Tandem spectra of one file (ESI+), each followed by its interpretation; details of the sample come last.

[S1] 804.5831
59.0639, 3.0 | 184.0731, 14.4 [C5H15NO4P+] | 264.2693, 8.0 [C18H34N+] | 305.2824, 3.0 | 387.2901, 29.7 [C25H39O3+] | 389.3099, 3.4 | 390.2765, 41.5 [C20H41NO4P+] | 415.3194, 88.5 [C27H43O3+] | 416.2916, 3.0 | 417.3335, 4.6 | 418.3049, 14.6 | 538.3240, 5.8 | 558.5573, 4.3 | 576.5630, 5.9 | 605.5486, 100.0 [C39H73O4+] | 663.5692, 43.4 | 746.5682, 52.8 [C45H79O6P+•] | 786.5714, 6.7
What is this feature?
Composition C47H83NO7P+; not identified further. Class: Glycerophospholipids. Retention 7.4 min.

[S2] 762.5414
184.0731, 100.0 [C5H15NO4P+] | 185.0767, 23.3 | 186.0771, 7.8 | 262.2557, 7.2 | 264.2619, 3.0 | 280.2968, 2.7 | 293.2842, 5.0 [C20H37O+] | 378.2744, 29.6 | 385.2727, 75.0 | 508.2764, 5.6 | 574.5474, 3.0 | 577.5178, 4.9 [C37H69O4+] | 621.5177, 20.7 | 745.5704, 2.7
What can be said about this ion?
Composition C44H77NO7P+; not identified further. Class: Glycerophospholipids. Retention 7.0 min.

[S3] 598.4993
95.0853, 2.5 [C7H11+] | 183.1776, 2.3 | 211.2044, 3.7 | 237.2238, 4.0 | 264.2687, 2.1 | 299.2295, 4.1 | 325.2366, 24.5 [C19H33O4+] | 327.2511, 30.0 | 327.2746, 2.3 | 353.2691, 53.4 [C21H37O4+] | 355.2786, 20.7 | 355.2996, 2.8 | 381.3035, 15.8 [C23H41O4+] | 409.3289, 10.0 | 493.4224, 37.8 [C31H57O4+] | 521.4473, 23.3 [C32H59NO4+•] | 521.4752, 2.9 | 598.5002, 100.0 [C35H68NO6+ precursor]
What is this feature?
Composition C35H68NO6+; not identified further. Class: Glycerolipids. Retention 7.5 min.

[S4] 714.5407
265.2513, 1.8 [C18H33O+] | 278.2842, 2.7 [C19H36N+] | 291.2676, 1.9 | 325.2735, 41.8 [C20H37O3+] | 339.2894, 84.2 [C21H39O3+] | 376.2607, 38.0 [C19H39NO4P+] | 390.2759, 21.1 [C20H41NO4P+] | 448.2808, 2.6 | 462.2958, 5.6 | 573.5221, 37.3 | 696.5283, 4.1 | 714.5384, 100.0 [C40H77NO7P+ precursor]
Identity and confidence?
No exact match. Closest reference: PE O-34:2 ([M+H]+ 702.5432), shifted by +12.0000 (+C). Formula C40H76NO7P, [M+H]+. The formula is firmer than the structure. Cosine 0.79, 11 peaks. Retention 6.9 min.

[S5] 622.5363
233.2194, 3.5 | 251.2335, 7.3 | 311.2632, 4.5 | 313.2939, 3.4 | 323.2587, 9.4 [C20H35O3+] | 325.2729, 63.4 [C20H37O3+] | 327.2896, 6.6 [C20H39O3+] | 335.2590, 2.5 | 337.2719, 61.5 [C21H37O3+] | 337.3321, 4.5 | 339.2892, 12.2 [C21H39O3+] | 349.2383, 2.6 | 513.4643, 2.7 | 521.3969, 2.5 | 587.5023, 100.0 [C38H67O4+ (loss of H2O + NH3)] | 587.5808, 2.7 | 605.5117, 31.5 [C38H69O5+ (loss of NH3)] | 622.5378, 76.4 [C38H72NO5+ precursor]
What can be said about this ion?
diacylglycerol; DG 17:1_18:2; C38H68O5; [M+NH4]+. Retention 7.5 min.

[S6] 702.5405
257.2465, 2.1 [C16H33O2+] | 265.2534, 3.0 [C18H33O+] | 266.2848, 5.2 [C18H36N+] | 279.2687, 6.8 [C19H35O+] | 292.2999, 3.3 | 305.2834, 2.8 | 308.2936, 2.1 [C20H38NO+] | 313.2737, 75.4 [C19H37O3+] | 339.2890, 100.0 [C21H39O3+] | 364.2606, 56.8 [C18H39NO4P+] | 390.2762, 47.4 | 436.2796, 6.9 | 438.2973, 2.6 | 462.2971, 8.9 [C23H45NO6P+] | 561.5219, 59.3 | 684.5294, 8.1 [C39H75NO6P+ (loss of H2O)] | 700.2891, 2.3 | 702.5374, 73.6 [C39H77NO7P+ precursor]
Annotation?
Level 3: C39H76NO7P | [M+H]+ | PE O-34:2 or isomer. Compound class: ether phosphatidylethanolamine. Retention 7.1 min.

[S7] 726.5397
265.2532, 3.1 | 290.2846, 3.3 | 303.2695, 2.4 | 308.2955, 2.9 | 337.2752, 32.0 [C21H37O3+] | 339.2898, 100.0 [C21H39O3+] | 388.2617, 67.0 | 390.2779, 16.8 | 460.2822, 2.5 | 462.2979, 13.9 [C23H45NO6P+] | 585.5231, 57.2 [C39H69O3+] | 708.5278, 6.2 | 724.2006, 3.0 | 726.5387, 71.1 [C41H77NO7P+ precursor]
Annotation?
Likely formula C41H76NO7P ([M+H]+, ion C41H77NO7P+). Class: Glycerophospholipids. Retention 6.8 min.

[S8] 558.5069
211.2022, 2.3 | 239.2378, 2.6 | 264.2638, 4.6 | 285.2426, 17.3 [C17H33O3+] | 313.2747, 21.8 [C19H37O3+] | 523.4710, 100.0 [C33H63O4+ (loss of H2O + NH3)] | 541.4091, 9.6 | 558.5135, 2.1 [C33H68NO5+ precursor]
What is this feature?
Fragments are those of a diacylglycerol. Mass fits DG 14:0_16:0, C33H64O5, as [M+NH4]+. Retention 7.4 min.

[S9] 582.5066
237.2200, 2.1 | 283.2255, 2.4 | 285.2426, 3.1 | 311.2581, 100.0 [C19H35O3+] | 337.2727, 3.0 | 339.2894, 2.4 | 547.4709, 80.7 [C35H63O4+ (loss of H2O + NH3)] | 565.4840, 8.1 [C35H65O5+ (loss of NH3)] | 582.5064, 29.7 [C35H68NO5+ precursor]
Identity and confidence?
[M+NH4]+ of DG 16:1_16:1, C35H64O5 (rule-based lipid annotation). Double-bond positions are not determined. Retention 7.0 min.

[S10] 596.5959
266.2874, 9.9 | 284.2941, 16.0 [C18H38NO+] | 302.3005, 2.6 | 312.3306, 17.5 | 561.4758, 5.4 | 578.5848, 100.0 [C38H76NO2+ (loss of H2O)] | 579.4951, 5.5 | 596.5973, 62.5 [C38H78NO3+ precursor]
Which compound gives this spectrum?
C38H77NO3, seen as [M+H]+: Cer 38:0;O2. (ceramide). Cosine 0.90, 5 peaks. Retention 7.6 min.

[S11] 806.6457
262.2534, 16.2 [C18H32N+] | 264.2690, 6.8 [C18H34N+] | 608.5733, 12.9 | 626.5822, 43.9 | 644.5952, 6.2 | 665.5456, 9.1 | 788.6357, 100.0 [C48H86NO7+ (loss of H2O)] | 806.6454, 37.8 [C48H88NO8+ precursor]
Which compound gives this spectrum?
Likely formula C48H87NO8 ([M+H]+, ion C48H88NO8+). Class: Sphingolipids. Retention 7.2 min.

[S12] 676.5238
211.2049, 3.6 [C14H27O+] | 229.2133, 2.4 | 282.2784, 2.5 [C18H36NO+] | 285.2428, 47.3 [C17H33O3+] | 294.3144, 5.2 [C20H40N+] | 307.3086, 2.8 | 313.2713, 19.8 | 364.2589, 10.2 [C22H36O4+•] | 392.2920, 28.9 [C20H43NO4P+] | 393.2319, 1.3 | 408.2473, 3.0 | 436.2754, 1.2 | 535.5067, 21.2 [C35H67O3+] | 616.1725, 8.7 | 676.5234, 100.0 [C37H75NO7P+ precursor]
Best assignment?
Likely formula C37H74NO7P ([M+H]+, ion C37H75NO7P+). Class: Glycerophospholipids. Retention 7.1 min.

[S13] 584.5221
285.2425, 11.6 [C17H33O3+] | 311.2587, 55.0 [C19H35O3+] | 313.2740, 55.5 [C19H37O3+] | 339.2892, 12.5 [C21H39O3+] | 549.4867, 100.0 [C35H65O4+ (loss of H2O + NH3)] | 567.4972, 8.0 [C35H67O5+ (loss of NH3)] | 584.5240, 29.2 [C35H70NO5+ precursor]
What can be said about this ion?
Lipid: DG 16:0_16:1 (C35H66O5, [M+NH4]+). Retention 7.5 min.

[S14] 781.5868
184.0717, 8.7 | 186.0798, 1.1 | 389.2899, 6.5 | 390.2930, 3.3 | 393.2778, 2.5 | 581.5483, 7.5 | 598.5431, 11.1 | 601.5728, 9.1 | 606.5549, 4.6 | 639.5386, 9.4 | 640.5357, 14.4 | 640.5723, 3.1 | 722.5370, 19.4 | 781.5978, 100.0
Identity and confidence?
Not annotated. Retention 6.9 min.

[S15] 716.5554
265.2526, 2.2 | 280.3009, 4.6 [C19H38N+] | 293.2841, 5.7 [C20H37O+] | 325.2733, 7.0 [C20H37O3+] | 339.2902, 100.0 [C21H39O3+] | 378.2773, 51.7 | 392.2899, 3.4 | 452.3131, 2.2 | 462.2977, 7.9 [C23H45NO6P+] | 575.5377, 33.9 [C38H71O3+] | 698.5431, 3.7 | 716.5551, 83.7 [C40H79NO7P+ precursor]
What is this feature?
Likely formula C40H78NO7P ([M+H]+, ion C40H79NO7P+). Class: Glycerophospholipids. Retention 7.4 min.

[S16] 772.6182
125.0003, 0.6 | 184.0737, 28.7 [C5H15NO4P+] | 504.3423, 1.4 [C26H51NO6P+] | 508.3753, 0.7 | 631.5630, 14.0 | 754.6193, 0.7 | 770.1387, 1.4 | 772.6155, 100.0 [C44H87NO7P+ precursor]
What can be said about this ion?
Lipid: PC O-36:2 (C44H86NO7P, [M+H]+). Retention 7.6 min.

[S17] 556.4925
135.1177, 4.0 | 209.1860, 3.6 | 237.2247, 2.2 | 257.2144, 3.0 | 283.2278, 18.7 [C17H31O3+] | 285.2427, 43.4 [C17H33O3+] | 311.2563, 45.0 | 313.2737, 19.2 [C19H37O3+] | 339.2855, 6.4 | 521.4540, 100.0 [C33H61O4+ (loss of H2O + NH3)] | 539.4697, 3.5 | 556.4918, 26.8 [C33H66NO5+ precursor]
Identity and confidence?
[M+NH4]+ of DG 30:1, C33H62O5 (rule-based lipid annotation). Retention 6.9 min.

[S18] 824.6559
262.2523, 4.5 [C18H32N+] | 264.2686, 12.4 [C18H34N+] | 614.5842, 7.3 | 626.5846, 40.6 | 628.5999, 5.2 | 644.5948, 45.7 | 662.6049, 4.6 [C42H80NO4+] | 806.6467, 100.0 [C48H88NO8+ (loss of H2O)] | 824.6564, 34.7 [C48H90NO9+ precursor]
What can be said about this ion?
Likely formula C48H89NO9 ([M+H]+, ion C48H90NO9+). Class: Sphingolipids. Retention 7.4 min.

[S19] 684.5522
135.1171, 2.9 | 161.1284, 3.2 | 175.1567, 2.7 | 269.2222, 3.4 | 293.2264, 12.1 [C22H29+] | 311.2359, 8.1 [C22H31O+] | 339.2872, 100.0 | 340.9986, 7.0 | 355.0642, 2.7 | 385.2775, 15.3 [C25H37O3+] | 549.4987, 3.0 | 649.4829, 2.8 | 649.5100, 12.2 | 649.5255, 16.8 [C43H69O4+ (loss of H2O + NH3)] | 667.4605, 6.5 | 667.5066, 7.1 | 667.5348, 30.2 [C43H71O5+ (loss of NH3)] | 684.5504, 89.7 [C43H74NO5+ precursor]
What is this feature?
Level 3: DG 18:1_22:6 | C43H70O5 | [M+NH4]+. Retention 7.6 min.

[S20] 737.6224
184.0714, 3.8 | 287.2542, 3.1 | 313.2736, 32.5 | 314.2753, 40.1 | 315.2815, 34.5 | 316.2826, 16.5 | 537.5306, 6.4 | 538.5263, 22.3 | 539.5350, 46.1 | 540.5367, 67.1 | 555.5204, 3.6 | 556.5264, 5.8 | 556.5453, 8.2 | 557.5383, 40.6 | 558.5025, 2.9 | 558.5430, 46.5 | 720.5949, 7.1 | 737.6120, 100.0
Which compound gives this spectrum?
Unassigned. Retention 7.5 min.

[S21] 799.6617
125.0007, 1.3 | 184.0745, 46.0 [C5H15NO4P+] | 262.2534, 3.0 [C18H32N+] | 263.2563, 1.9 | 264.2694, 2.3 [C18H34N+] | 584.5744, 1.5 | 589.5717, 1.6 | 600.5718, 1.6 | 601.5729, 9.0 | 602.5861, 5.6 [C40H76NO2+] | 603.5875, 1.1 | 618.5790, 1.9 | 619.5842, 10.9 | 764.6356, 13.1 [C46H87NO5P+ (loss of H2O + NH3)] | 781.6370, 34.4 [C46H88NO6P+•] | 782.6490, 8.5 [C46H89NO6P+ (loss of NH3)] | 797.0974, 1.9 | 799.6633, 100.0 [C46H92N2O6P+ precursor]
Best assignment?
Fragments are those of a sphingomyelin. Mass fits SM 41:2;O2, C46H91N2O6P, as [M+H]+. Retention 7.4 min.

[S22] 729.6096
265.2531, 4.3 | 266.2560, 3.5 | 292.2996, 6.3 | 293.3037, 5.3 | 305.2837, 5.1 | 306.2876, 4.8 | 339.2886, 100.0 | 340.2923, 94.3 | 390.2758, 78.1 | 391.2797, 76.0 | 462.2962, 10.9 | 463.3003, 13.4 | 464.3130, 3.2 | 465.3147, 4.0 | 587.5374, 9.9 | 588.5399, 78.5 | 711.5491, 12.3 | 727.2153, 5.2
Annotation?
Not annotated. Retention 7.3 min.

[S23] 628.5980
250.2536, 2.0 [C17H32N+] | 252.2651, 0.7 | 262.2525, 28.8 [C18H32N+] | 264.2691, 28.2 [C18H34N+] | 280.2636, 4.6 [C18H34NO+] | 282.2831, 3.9 | 339.2939, 1.6 | 349.3298, 0.8 | 598.5790, 1.4 | 598.5959, 2.8 [C41H76NO+ (loss of CH2O)] | 610.5869, 12.5 | 626.5858, 1.0 | 628.5988, 100.0 [C42H78NO2+ precursor]
Annotation?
Composition C42H78NO2+; not identified further. Class: Sphingolipids. Retention 7.6 min.

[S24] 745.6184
184.0745, 47.3 [C5H15NO4P+] | 264.2700, 10.3 [C18H34N+] | 282.2793, 1.0 | 530.5276, 4.9 [C36H68NO+] | 532.5483, 1.0 | 548.5391, 18.9 [C36H70NO2+] | 566.5519, 3.1 [C36H72NO3+] | 710.5902, 46.8 [C42H81NO5P+ (loss of H2O + NH3)] | 727.6039, 2.1 | 728.6005, 27.1 [C42H83NO6P+ (loss of NH3)] | 745.6180, 100.0 [C42H86N2O6P+ precursor]
What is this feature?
SM 37:1;O2, C42H85N2O6P, [M+H]+; sphingomyelin by its class-specific fragments. Retention 6.8 min.

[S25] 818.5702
184.0729, 70.8 [C5H15NO4P+] | 550.3383, 2.3 | 633.5729, 10.2 | 677.5463, 100.0 | 760.5833, 29.9 | 815.9451, 2.1
What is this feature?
Composition C47H81NO8P+; not identified further. Class: Glycerophospholipids. Retention 7.0 min.

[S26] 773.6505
184.0730, 58.4 [C5H15NO4P+] | 185.0763, 4.6 | 576.5681, 2.5 | 631.5624, 9.0 | 632.5652, 100.0 | 738.6166, 7.1 [C44H85NO5P+ (loss of H2O + NH3)] | 755.6227, 3.6 | 756.6291, 4.4 [C44H87NO6P+ (loss of NH3)] | 771.1420, 2.6
What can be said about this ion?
SM 39:1;O2, C44H89N2O6P, [M+H]+; sphingomyelin by its class-specific fragments. Only the total of carbons and double bonds is known. Retention 7.5 min.

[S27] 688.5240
280.3029, 4.3 | 285.2465, 4.0 [C20H31N+•] | 292.2949, 3.0 | 299.2586, 38.6 [C18H35O3+] | 311.2590, 18.0 [C19H35O3+] | 313.2732, 9.9 [C19H37O3+] | 325.2732, 9.4 [C20H37O3+] | 325.2950, 3.2 | 339.2901, 6.3 [C21H39O3+] | 364.2703, 4.2 | 376.2555, 5.1 | 378.2752, 11.9 [C19H41NO4P+] | 390.2757, 25.2 [C20H41NO4P+] | 422.2693, 3.6 [C20H41NO6P+] | 436.2851, 4.9 [C21H43NO6P+] | 547.5084, 20.9 [C36H67O3+] | 670.5192, 3.8 [C38H73NO6P+ (loss of H2O)] | 688.5258, 100.0 [C38H75NO7P+ precursor]
Annotation?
Likely formula C38H74NO7P ([M+H]+, ion C38H75NO7P+). Class: Glycerophospholipids. Retention 6.8 min.

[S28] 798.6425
250.2526, 2.1 | 262.2531, 13.5 [C18H32N+] | 264.2690, 3.4 | 290.2841, 2.5 | 588.5698, 6.5 [C39H74NO2+] | 600.5687, 38.8 | 602.5859, 4.3 [C40H76NO2+] | 618.5800, 40.6 [C40H76NO3+] | 636.5919, 4.6 [C40H78NO4+] | 657.5701, 6.2 [C39H77O7+] | 780.6324, 100.0 [C46H86NO8+ (loss of H2O)] | 798.6390, 35.8 [C46H88NO9+ precursor]
What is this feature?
Likely formula C46H87NO9 ([M+H]+, ion C46H88NO9+). Class: Sphingolipids. Retention 7.3 min.

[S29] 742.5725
306.3150, 0.5 | 337.2800, 0.9 | 339.2881, 25.9 [C21H39O3+] | 353.3034, 22.9 [C22H41O3+] | 365.3051, 1.4 [C23H41O3+] | 367.3237, 0.9 | 376.2579, 0.8 | 390.2759, 10.4 [C20H41NO4P+] | 404.2917, 12.9 [C21H43NO4P+] | 462.3015, 1.2 [C23H45NO6P+] | 464.3093, 0.6 | 476.3137, 1.7 [C24H47NO6P+] | 601.5515, 14.3 | 627.5339, 2.0 [C41H71O4+] | 724.5512, 2.0 | 725.5001, 0.6 | 740.1993, 0.7 | 742.5710, 100.0 [C42H81NO7P+ precursor]
What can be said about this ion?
Likely formula C42H80NO7P ([M+H]+, ion C42H81NO7P+). Class: Glycerophospholipids. Retention 7.5 min.

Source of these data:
Species: Mus musculus
This injection: method: positive ion mode; health: control; genotype: db/m control; material: Sciatic Nerve
Study: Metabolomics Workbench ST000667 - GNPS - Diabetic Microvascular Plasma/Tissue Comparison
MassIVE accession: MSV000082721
